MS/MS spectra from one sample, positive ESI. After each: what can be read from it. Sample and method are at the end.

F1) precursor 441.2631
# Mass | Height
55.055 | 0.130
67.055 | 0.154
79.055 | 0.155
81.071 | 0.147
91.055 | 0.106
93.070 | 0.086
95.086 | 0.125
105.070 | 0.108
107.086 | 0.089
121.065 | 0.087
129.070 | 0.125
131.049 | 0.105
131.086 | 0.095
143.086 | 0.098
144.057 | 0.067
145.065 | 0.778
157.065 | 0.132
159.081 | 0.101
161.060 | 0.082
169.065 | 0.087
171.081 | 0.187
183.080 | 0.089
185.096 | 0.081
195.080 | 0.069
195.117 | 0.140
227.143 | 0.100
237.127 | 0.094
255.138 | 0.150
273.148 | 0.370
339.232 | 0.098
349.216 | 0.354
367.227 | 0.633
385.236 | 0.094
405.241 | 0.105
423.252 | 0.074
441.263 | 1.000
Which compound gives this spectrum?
The ion is C27H37O5+. Energy setting: 27.5.
Peaks:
  441.263 C27H37O5+ (precursor)
  423.252 C27H35O4+
  405.241 C27H33O3+
  385.236 C24H33O4+
  367.227 C24H31O3+
  349.216 C24H29O2+
  339.232 C23H31O2+
  273.148 C17H21O3+
  255.138 C17H19O2+
  237.127 C17H17O+
  227.143 C16H19O+
  195.117 C15H15+
  195.080 C14H11O+
  185.096 C13H13O+
  183.080 C13H11O+
  171.081 C12H11O+
  169.065 C12H9O+
  161.060 C10H9O2+
  159.081 C11H11O+
  157.065 C11H9O+
  145.065 C10H9O+
  143.086 C11H11+
  131.086 C10H11+
  131.049 C9H7O+
  129.070 C10H9+
  121.065 C8H9O+
  107.086 C8H11+
  105.070 C8H9+
  95.086 C7H11+
  93.070 C7H9+
  91.055 C7H7+
  81.071 C6H9+
  79.055 C6H7+
  67.055 C5H7+
  55.055 C4H7+

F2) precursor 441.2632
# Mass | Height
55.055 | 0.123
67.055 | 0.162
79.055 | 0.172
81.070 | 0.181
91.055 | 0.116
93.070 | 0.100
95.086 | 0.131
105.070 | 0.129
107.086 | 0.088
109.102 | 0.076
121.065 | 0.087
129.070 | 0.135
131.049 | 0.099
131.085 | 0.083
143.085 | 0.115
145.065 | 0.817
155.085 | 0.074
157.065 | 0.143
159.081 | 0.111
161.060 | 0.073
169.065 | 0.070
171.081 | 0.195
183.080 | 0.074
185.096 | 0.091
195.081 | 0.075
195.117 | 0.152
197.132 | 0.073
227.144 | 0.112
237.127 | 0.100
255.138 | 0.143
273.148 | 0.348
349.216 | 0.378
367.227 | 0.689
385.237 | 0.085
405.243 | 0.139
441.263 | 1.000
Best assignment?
The ion is C27H37O5+. Energy setting: 27.5.
Peaks:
  441.263 C27H37O5+ (precursor)
  405.243 C27H33O3+
  385.237 C24H33O4+
  367.227 C24H31O3+
  349.216 C24H29O2+
  273.148 C17H21O3+
  255.138 C17H19O2+
  237.127 C17H17O+
  227.144 C16H19O+
  197.132 C15H17+
  195.117 C15H15+
  195.081 C14H11O+
  185.096 C13H13O+
  183.080 C13H11O+
  171.081 C12H11O+
  169.065 C12H9O+
  161.060 C10H9O2+
  159.081 C11H11O+
  157.065 C11H9O+
  155.085 C12H11+
  145.065 C10H9O+
  143.085 C11H11+
  131.085 C10H11+
  131.049 C9H7O+
  129.070 C10H9+
  121.065 C8H9O+
  109.102 C8H13+
  107.086 C8H11+
  105.070 C8H9+
  95.086 C7H11+
  93.070 C7H9+
  91.055 C7H7+
  81.070 C6H9+
  79.055 C6H7+
  67.055 C5H7+
  55.055 C4H7+

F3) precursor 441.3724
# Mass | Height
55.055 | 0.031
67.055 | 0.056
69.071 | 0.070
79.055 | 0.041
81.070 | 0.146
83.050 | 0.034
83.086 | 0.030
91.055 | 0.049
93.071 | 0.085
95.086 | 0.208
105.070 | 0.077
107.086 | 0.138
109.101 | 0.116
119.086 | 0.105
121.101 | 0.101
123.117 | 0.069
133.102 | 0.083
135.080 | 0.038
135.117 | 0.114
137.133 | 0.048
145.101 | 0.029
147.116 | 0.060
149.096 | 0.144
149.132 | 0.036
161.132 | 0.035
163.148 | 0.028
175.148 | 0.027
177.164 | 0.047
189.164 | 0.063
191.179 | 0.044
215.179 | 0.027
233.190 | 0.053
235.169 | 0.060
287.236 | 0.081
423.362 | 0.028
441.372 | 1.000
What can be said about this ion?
Ion C30H49O2+, likely [M+H]+ of C30H48O2; structure open. Class: Prenol lipids. Energy setting: 27.5.
Peaks:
  441.372 C30H49O2+ (precursor)
  423.362 C30H47O+
  287.236 C20H31O+
  235.169 C15H23O2+
  233.190 C16H25O+
  215.179 C16H23+
  191.179 C14H23+
  189.164 C14H21+
  177.164 C13H21+
  175.148 C13H19+
  163.148 C12H19+
  161.132 C12H17+
  149.132 C11H17+
  149.096 C10H13O+
  147.116 C11H15+
  145.101 C11H13+
  137.133 C10H17+
  135.117 C10H15+
  135.080 C9H11O+
  133.102 C10H13+
  123.117 C9H15+
  121.101 C9H13+
  119.086 C9H11+
  109.101 C8H13+
  107.086 C8H11+
  105.070 C8H9+
  95.086 C7H11+
  93.071 C7H9+
  91.055 C7H7+
  83.086 C6H11+
  83.050 C5H7O+
  81.070 C6H9+
  79.055 C6H7+
  69.071 C5H9+
  67.055 C5H7+
  55.055 C4H7+
Candidates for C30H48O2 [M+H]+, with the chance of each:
  allobetulone, CC1(C)CCC23CCC4(C)C(CCC5C6(C)CCC(=O)C(C)(C)C6CCC54C)C2C1OC3 (0.08)
  Canophyllal, CC1C(=O)CCC2C1(C)CCC1C2(C)CCC2(C)C3CC(C)(C)CCC3(C=O)CCC12C (0.06)
  something else (0.86)

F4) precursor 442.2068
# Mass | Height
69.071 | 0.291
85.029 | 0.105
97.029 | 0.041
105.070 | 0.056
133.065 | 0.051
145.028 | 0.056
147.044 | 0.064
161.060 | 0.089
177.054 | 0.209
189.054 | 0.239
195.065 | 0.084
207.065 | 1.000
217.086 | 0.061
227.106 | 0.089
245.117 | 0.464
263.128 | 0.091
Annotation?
Ion C21H32NO9+, likely [M+NH4]+ of C21H28O9; structure open. Energy setting: 27.5.
Peaks:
  263.128 C15H19O4+
  245.117 C15H17O3+
  227.106 C15H15O2+
  217.086 C13H13O3+
  207.065 C11H11O4+
  195.065 C10H11O4+
  189.054 C11H9O3+
  177.054 C10H9O3+
  161.060 C10H9O2+
  147.044 C9H7O2+
  145.028 C9H5O2+
  133.065 C9H9O+
  105.070 C8H9+
  97.029 C5H5O2+
  85.029 C4H5O2+
  69.071 C5H9+

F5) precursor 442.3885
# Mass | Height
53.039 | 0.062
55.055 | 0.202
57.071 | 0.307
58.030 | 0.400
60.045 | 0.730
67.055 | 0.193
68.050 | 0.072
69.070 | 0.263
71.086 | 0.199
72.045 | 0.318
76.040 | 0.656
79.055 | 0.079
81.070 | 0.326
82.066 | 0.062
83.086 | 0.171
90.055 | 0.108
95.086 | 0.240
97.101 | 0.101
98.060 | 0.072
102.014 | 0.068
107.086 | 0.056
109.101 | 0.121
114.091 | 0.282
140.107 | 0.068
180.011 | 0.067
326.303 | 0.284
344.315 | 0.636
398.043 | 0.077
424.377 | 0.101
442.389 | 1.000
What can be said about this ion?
The ion is C26H52NO4+. Energy setting: 27.5.
Peaks:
  442.389 C26H52NO4+ (precursor)
  344.315 C20H42NO3+
  140.107 C8H14NO+
  114.091 C6H12NO+
  109.101 C8H13+
  107.086 C8H11+
  98.060 C5H8NO+
  97.101 C7H13+
  95.086 C7H11+
  90.055 C3H8NO2+
  83.086 C6H11+
  82.066 C5H8N+
  81.070 C6H9+
  79.055 C6H7+
  76.040 C2H6NO2+
  72.045 C3H6NO+
  71.086 C5H11+
  69.070 C5H9+
  68.050 C4H6N+
  67.055 C5H7+
  60.045 C2H6NO+
  58.030 C2H4NO+
  57.071 C4H9+
  55.055 C4H7+
  53.039 C4H5+

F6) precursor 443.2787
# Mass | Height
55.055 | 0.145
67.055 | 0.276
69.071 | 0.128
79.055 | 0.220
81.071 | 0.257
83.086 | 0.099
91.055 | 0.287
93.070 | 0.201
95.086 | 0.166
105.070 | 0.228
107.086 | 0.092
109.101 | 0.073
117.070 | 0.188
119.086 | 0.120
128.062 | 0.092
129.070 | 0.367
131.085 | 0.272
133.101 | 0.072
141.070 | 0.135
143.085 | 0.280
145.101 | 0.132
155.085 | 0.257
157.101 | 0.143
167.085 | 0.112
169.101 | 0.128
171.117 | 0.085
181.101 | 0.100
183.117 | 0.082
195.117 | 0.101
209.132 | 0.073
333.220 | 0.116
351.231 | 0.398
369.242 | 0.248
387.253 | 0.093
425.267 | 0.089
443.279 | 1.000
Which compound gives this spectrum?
The ion is C27H39O5+. Energy setting: 27.5.
Peaks:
  443.279 C27H39O5+ (precursor)
  387.253 C24H35O4+
  369.242 C24H33O3+
  351.231 C24H31O2+
  209.132 C16H17+
  195.117 C15H15+
  183.117 C14H15+
  181.101 C14H13+
  171.117 C13H15+
  169.101 C13H13+
  167.085 C13H11+
  157.101 C12H13+
  155.085 C12H11+
  145.101 C11H13+
  143.085 C11H11+
  141.070 C11H9+
  133.101 C10H13+
  131.085 C10H11+
  129.070 C10H9+
  128.062 C10H8+•
  119.086 C9H11+
  117.070 C9H9+
  109.101 C8H13+
  107.086 C8H11+
  105.070 C8H9+
  95.086 C7H11+
  93.070 C7H9+
  91.055 C7H7+
  83.086 C6H11+
  81.071 C6H9+
  79.055 C6H7+
  69.071 C5H9+
  67.055 C5H7+
  55.055 C4H7+

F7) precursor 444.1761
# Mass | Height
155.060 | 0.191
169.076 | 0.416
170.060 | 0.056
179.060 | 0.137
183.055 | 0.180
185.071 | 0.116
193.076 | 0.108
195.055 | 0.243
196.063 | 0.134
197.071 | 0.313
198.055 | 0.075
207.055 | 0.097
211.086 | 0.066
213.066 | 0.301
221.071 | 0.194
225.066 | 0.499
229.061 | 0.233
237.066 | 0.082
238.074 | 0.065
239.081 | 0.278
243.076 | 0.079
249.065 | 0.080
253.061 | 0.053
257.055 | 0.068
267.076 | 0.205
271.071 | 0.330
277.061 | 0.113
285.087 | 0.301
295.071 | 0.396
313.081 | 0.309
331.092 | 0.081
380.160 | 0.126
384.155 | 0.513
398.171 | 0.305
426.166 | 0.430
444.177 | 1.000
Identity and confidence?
Ion C22H26N3O7+, likely [M+H]+ of C22H25N3O7; structure open. Energy setting: 27.5.
Peaks:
  444.177 C22H26N3O7+ (precursor)
  426.166 C22H24N3O6+
  398.171 C21H24N3O5+
  384.155 C20H22N3O5+
  380.160 C21H22N3O4+
  331.092 C16H15N2O6+
  313.081 C16H13N2O5+
  295.071 C16H11N2O4+
  285.087 C15H13N2O4+
  271.071 C14H11N2O4+
  267.076 C15H11N2O3+
  257.055 C13H9N2O4+
  253.061 C14H9N2O3+
  249.065 C15H9N2O2+
  243.076 C13H11N2O3+
  239.081 C14H11N2O2+
  238.074 C14H10N2O2+•
  237.066 C14H9N2O2+
  229.061 C12H9N2O3+
  225.066 C13H9N2O2+
  221.071 C14H9N2O+
  213.066 C12H9N2O2+
  211.086 C13H11N2O+
  207.055 C13H7N2O+
  198.055 C12H8NO2+
  197.071 C12H9N2O+
  196.063 C12H8N2O+•
  195.055 C12H7N2O+
  193.076 C13H9N2+
  185.071 C11H9N2O+
  183.055 C11H7N2O+
  179.060 C12H7N2+
  170.060 C11H8NO+
  169.076 C11H9N2+
  155.060 C10H7N2+

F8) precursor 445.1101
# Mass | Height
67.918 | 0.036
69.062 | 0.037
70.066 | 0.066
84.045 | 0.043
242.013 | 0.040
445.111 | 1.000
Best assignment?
Not annotated. Energy setting: 27.5.

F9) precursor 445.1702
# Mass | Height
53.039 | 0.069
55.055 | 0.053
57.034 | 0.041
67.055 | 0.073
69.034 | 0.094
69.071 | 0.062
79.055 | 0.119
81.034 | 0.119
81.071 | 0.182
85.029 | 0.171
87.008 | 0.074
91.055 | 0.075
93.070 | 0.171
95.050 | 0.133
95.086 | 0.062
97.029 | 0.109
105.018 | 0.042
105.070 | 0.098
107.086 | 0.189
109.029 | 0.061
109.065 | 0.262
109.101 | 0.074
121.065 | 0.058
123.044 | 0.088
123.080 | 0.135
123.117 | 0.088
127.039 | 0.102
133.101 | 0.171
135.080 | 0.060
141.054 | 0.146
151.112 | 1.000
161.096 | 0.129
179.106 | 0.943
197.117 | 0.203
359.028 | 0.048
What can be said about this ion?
Ion C20H29O11+, likely [M+H]+ of C20H28O11; structure open. Energy setting: 27.5.
Peaks:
  197.117 C11H17O3+
  179.106 C11H15O2+
  161.096 C11H13O+
  151.112 C10H15O+
  141.054 C7H9O3+
  135.080 C9H11O+
  133.101 C10H13+
  127.039 C6H7O3+
  123.117 C9H15+
  123.080 C8H11O+
  123.044 C7H7O2+
  121.065 C8H9O+
  109.101 C8H13+
  109.065 C7H9O+
  109.029 C6H5O2+
  107.086 C8H11+
  105.070 C8H9+
  105.018 C3H5O4+
  97.029 C5H5O2+
  95.086 C7H11+
  95.050 C6H7O+
  93.070 C7H9+
  91.055 C7H7+
  87.008 C3H3O3+
  85.029 C4H5O2+
  81.071 C6H9+
  81.034 C5H5O+
  79.055 C6H7+
  69.071 C5H9+
  69.034 C4H5O+
  67.055 C5H7+
  57.034 C3H5O+
  55.055 C4H7+
  53.039 C4H5+

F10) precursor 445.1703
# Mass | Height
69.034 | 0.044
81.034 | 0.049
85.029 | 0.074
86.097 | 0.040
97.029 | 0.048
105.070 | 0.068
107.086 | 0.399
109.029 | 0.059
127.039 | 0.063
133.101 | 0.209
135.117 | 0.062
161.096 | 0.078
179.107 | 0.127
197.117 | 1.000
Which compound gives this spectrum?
Ion C20H29O11+, likely [M+H]+ of C20H28O11; structure open. Energy setting: 27.5.
Peaks:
  197.117 C11H17O3+
  179.107 C11H15O2+
  161.096 C11H13O+
  135.117 C10H15+
  133.101 C10H13+
  127.039 C6H7O3+
  109.029 C6H5O2+
  107.086 C8H11+
  105.070 C8H9+
  97.029 C5H5O2+
  85.029 C4H5O2+
  81.034 C5H5O+
  69.034 C4H5O+
Candidates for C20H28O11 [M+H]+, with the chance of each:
  CC1(C)CC(OC2OC(COC(=O)CC(=O)O)C(O)C(O)C2O)CC2(C)OC(=O)C=C12 (in silico) (0.11)
  something else (0.89)

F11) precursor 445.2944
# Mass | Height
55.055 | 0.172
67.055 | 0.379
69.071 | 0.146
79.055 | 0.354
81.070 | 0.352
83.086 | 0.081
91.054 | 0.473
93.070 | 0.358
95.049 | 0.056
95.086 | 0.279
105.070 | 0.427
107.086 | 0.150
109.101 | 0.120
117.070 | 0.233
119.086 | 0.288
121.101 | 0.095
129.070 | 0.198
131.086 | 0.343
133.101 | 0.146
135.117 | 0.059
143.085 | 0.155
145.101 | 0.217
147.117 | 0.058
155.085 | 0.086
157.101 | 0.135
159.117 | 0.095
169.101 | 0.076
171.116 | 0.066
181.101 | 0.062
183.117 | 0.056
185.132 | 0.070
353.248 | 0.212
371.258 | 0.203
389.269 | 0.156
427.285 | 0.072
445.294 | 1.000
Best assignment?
The ion is C27H41O5+. Energy setting: 27.5.
Peaks:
  445.294 C27H41O5+ (precursor)
  427.285 C27H39O4+
  389.269 C24H37O4+
  371.258 C24H35O3+
  353.248 C24H33O2+
  185.132 C14H17+
  183.117 C14H15+
  181.101 C14H13+
  171.116 C13H15+
  169.101 C13H13+
  159.117 C12H15+
  157.101 C12H13+
  155.085 C12H11+
  147.117 C11H15+
  145.101 C11H13+
  143.085 C11H11+
  135.117 C10H15+
  133.101 C10H13+
  131.086 C10H11+
  129.070 C10H9+
  121.101 C9H13+
  119.086 C9H11+
  117.070 C9H9+
  109.101 C8H13+
  107.086 C8H11+
  105.070 C8H9+
  95.086 C7H11+
  95.049 C6H7O+
  93.070 C7H9+
  91.054 C7H7+
  83.086 C6H11+
  81.070 C6H9+
  79.055 C6H7+
  69.071 C5H9+
  67.055 C5H7+
  55.055 C4H7+

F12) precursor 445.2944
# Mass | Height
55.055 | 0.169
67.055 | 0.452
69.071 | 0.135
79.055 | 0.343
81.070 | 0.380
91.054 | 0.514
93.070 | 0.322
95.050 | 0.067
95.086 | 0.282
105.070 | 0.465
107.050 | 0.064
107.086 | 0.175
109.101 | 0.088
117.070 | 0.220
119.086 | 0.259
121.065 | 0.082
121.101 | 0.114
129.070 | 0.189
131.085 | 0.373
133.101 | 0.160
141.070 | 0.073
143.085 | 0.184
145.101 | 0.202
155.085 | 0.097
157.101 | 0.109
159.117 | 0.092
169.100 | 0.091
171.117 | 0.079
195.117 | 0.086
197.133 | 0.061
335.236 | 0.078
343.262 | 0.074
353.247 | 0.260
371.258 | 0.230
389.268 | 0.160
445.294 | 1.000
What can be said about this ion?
The ion is C27H41O5+. Energy setting: 27.5.
Peaks:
  445.294 C27H41O5+ (precursor)
  389.268 C24H37O4+
  371.258 C24H35O3+
  353.247 C24H33O2+
  335.236 C24H31O+
  197.133 C15H17+
  195.117 C15H15+
  171.117 C13H15+
  169.100 C13H13+
  159.117 C12H15+
  157.101 C12H13+
  155.085 C12H11+
  145.101 C11H13+
  143.085 C11H11+
  141.070 C11H9+
  133.101 C10H13+
  131.085 C10H11+
  129.070 C10H9+
  121.101 C9H13+
  121.065 C8H9O+
  119.086 C9H11+
  117.070 C9H9+
  109.101 C8H13+
  107.086 C8H11+
  107.050 C7H7O+
  105.070 C8H9+
  95.086 C7H11+
  95.050 C6H7O+
  93.070 C7H9+
  91.054 C7H7+
  81.070 C6H9+
  79.055 C6H7+
  69.071 C5H9+
  67.055 C5H7+
  55.055 C4H7+

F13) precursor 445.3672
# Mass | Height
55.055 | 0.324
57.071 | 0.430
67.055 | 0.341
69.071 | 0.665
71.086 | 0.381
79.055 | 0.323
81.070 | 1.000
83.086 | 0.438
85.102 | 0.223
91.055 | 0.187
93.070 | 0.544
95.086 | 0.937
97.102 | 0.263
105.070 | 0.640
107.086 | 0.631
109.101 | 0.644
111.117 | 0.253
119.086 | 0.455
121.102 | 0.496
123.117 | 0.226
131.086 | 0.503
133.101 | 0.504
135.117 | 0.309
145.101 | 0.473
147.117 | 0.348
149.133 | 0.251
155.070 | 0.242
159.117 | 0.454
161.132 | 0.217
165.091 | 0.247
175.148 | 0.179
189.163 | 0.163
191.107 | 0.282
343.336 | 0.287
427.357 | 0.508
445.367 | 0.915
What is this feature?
The ion is C29H49O3+. Energy setting: 27.5.
Peaks:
  445.367 C29H49O3+ (precursor)
  427.357 C29H47O2+
  343.336 C25H43+
  191.107 C12H15O2+
  175.148 C13H19+
  165.091 C10H13O2+
  161.132 C12H17+
  159.117 C12H15+
  155.070 C8H11O3+
  149.133 C11H17+
  147.117 C11H15+
  145.101 C11H13+
  135.117 C10H15+
  133.101 C10H13+
  131.086 C10H11+
  123.117 C9H15+
  121.102 C9H13+
  119.086 C9H11+
  111.117 C8H15+
  109.101 C8H13+
  107.086 C8H11+
  105.070 C8H9+
  97.102 C7H13+
  95.086 C7H11+
  93.070 C7H9+
  91.055 C7H7+
  85.102 C6H13+
  83.086 C6H11+
  81.070 C6H9+
  79.055 C6H7+
  71.086 C5H11+
  69.071 C5H9+
  67.055 C5H7+
  57.071 C4H9+
  55.055 C4H7+

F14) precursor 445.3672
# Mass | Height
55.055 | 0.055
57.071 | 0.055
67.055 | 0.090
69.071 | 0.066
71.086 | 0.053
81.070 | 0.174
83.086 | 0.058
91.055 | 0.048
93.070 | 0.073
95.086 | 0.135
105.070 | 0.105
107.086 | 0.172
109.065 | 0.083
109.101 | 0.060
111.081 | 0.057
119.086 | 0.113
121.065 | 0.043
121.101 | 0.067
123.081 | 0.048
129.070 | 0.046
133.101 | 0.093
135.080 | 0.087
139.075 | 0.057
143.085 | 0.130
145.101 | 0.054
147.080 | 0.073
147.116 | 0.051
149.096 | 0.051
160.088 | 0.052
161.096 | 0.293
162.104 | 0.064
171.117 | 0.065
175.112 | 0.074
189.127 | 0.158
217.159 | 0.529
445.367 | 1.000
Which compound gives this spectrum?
The ion is C29H49O3+. Energy setting: 27.5.
Peaks:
  445.367 C29H49O3+ (precursor)
  217.159 C15H21O+
  189.127 C13H17O+
  175.112 C12H15O+
  171.117 C13H15+
  162.104 C11H14O+•
  161.096 C11H13O+
  149.096 C10H13O+
  147.116 C11H15+
  147.080 C10H11O+
  145.101 C11H13+
  143.085 C11H11+
  139.075 C8H11O2+
  135.080 C9H11O+
  133.101 C10H13+
  129.070 C10H9+
  123.081 C8H11O+
  121.101 C9H13+
  121.065 C8H9O+
  119.086 C9H11+
  111.081 C7H11O+
  109.101 C8H13+
  109.065 C7H9O+
  107.086 C8H11+
  105.070 C8H9+
  95.086 C7H11+
  93.070 C7H9+
  91.055 C7H7+
  83.086 C6H11+
  81.070 C6H9+
  71.086 C5H11+
  69.071 C5H9+
  67.055 C5H7+
  57.071 C4H9+
  55.055 C4H7+

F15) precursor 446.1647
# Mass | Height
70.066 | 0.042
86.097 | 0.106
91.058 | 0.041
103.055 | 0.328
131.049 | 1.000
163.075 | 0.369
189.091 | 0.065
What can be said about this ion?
Ion C19H28NO11+, likely [M+NH4]+ of C19H24O11; structure open. Energy setting: 27.5.
Peaks:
  189.091 C12H13O2+
  163.075 C10H11O2+
  131.049 C9H7O+
  103.055 C8H7+
Candidates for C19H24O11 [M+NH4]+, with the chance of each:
  COc1cc(C=CCO)ccc1OC1OC(COC(=O)CC(=O)O)C(O)C(O)C1O (in silico) (0.16)
  COc1cc(C=CCOC2OC(COC(=O)CC(=O)O)C(O)C(O)C2O)ccc1O (in silico) (0.03)
  something else (0.81)

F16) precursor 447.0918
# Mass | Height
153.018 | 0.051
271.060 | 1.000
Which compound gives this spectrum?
Ion C21H19O11+, likely [M+H]+ of C21H18O11; structure open. Class: Isoflavonoids. Energy setting: 27.5.
Peaks:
  271.060 C15H11O5+
  153.018 C7H5O4+
Candidates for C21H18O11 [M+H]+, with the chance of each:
  O=C(O)C1OC(Oc2cc(O)c3c(=O)c(-c4ccc(O)cc4)coc3c2)C(O)C(O)C1O (0.16)
  something else (0.84)

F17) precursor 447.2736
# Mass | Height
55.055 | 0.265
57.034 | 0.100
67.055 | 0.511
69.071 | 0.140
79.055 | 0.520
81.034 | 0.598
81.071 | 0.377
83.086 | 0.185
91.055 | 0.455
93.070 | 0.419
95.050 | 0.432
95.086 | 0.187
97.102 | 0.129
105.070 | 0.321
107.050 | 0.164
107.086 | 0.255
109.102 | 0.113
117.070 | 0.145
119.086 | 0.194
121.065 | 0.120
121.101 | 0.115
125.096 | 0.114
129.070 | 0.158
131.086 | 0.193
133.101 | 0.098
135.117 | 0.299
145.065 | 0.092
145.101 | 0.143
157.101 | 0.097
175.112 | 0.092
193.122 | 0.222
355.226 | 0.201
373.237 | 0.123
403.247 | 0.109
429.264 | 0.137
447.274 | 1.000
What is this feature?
The ion is C26H39O6+. Energy setting: 27.5.
Peaks:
  447.274 C26H39O6+ (precursor)
  429.264 C26H37O5+
  403.247 C24H35O5+
  373.237 C23H33O4+
  355.226 C23H31O3+
  193.122 C12H17O2+
  175.112 C12H15O+
  157.101 C12H13+
  145.101 C11H13+
  145.065 C10H9O+
  135.117 C10H15+
  133.101 C10H13+
  131.086 C10H11+
  129.070 C10H9+
  125.096 C8H13O+
  121.101 C9H13+
  121.065 C8H9O+
  119.086 C9H11+
  117.070 C9H9+
  109.102 C8H13+
  107.086 C8H11+
  107.050 C7H7O+
  105.070 C8H9+
  97.102 C7H13+
  95.086 C7H11+
  95.050 C6H7O+
  93.070 C7H9+
  91.055 C7H7+
  83.086 C6H11+
  81.071 C6H9+
  81.034 C5H5O+
  79.055 C6H7+
  69.071 C5H9+
  67.055 C5H7+
  57.034 C3H5O+
  55.055 C4H7+

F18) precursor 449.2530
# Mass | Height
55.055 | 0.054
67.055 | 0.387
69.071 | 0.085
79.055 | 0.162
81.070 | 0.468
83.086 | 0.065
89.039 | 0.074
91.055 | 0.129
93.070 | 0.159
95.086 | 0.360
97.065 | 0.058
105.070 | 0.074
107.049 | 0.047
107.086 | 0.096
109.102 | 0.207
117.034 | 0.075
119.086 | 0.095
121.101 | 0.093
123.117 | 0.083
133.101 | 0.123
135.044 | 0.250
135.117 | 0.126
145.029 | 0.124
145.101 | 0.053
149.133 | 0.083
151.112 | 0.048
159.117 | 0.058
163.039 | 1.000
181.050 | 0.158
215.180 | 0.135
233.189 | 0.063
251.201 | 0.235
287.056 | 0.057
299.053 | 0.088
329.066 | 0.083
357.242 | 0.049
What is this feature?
The ion is C25H37O7+. Energy setting: 27.5.
Peaks:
  357.242 C23H33O3+
  251.201 C16H27O2+
  215.180 C16H23+
  181.050 C9H9O4+
  163.039 C9H7O3+
  159.117 C12H15+
  151.112 C10H15O+
  149.133 C11H17+
  145.101 C11H13+
  145.029 C9H5O2+
  135.117 C10H15+
  135.044 C8H7O2+
  133.101 C10H13+
  123.117 C9H15+
  121.101 C9H13+
  119.086 C9H11+
  117.034 C8H5O+
  109.102 C8H13+
  107.086 C8H11+
  107.049 C7H7O+
  105.070 C8H9+
  97.065 C6H9O+
  95.086 C7H11+
  93.070 C7H9+
  91.055 C7H7+
  89.039 C7H5+
  83.086 C6H11+
  81.070 C6H9+
  79.055 C6H7+
  69.071 C5H9+
  67.055 C5H7+
  55.055 C4H7+

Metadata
Source given for the study: Cyperus rotundus
MS platform: Q Exactive
Study: Reference metabolome of Cyperus rotundus, several tissues, redundant spectra removed
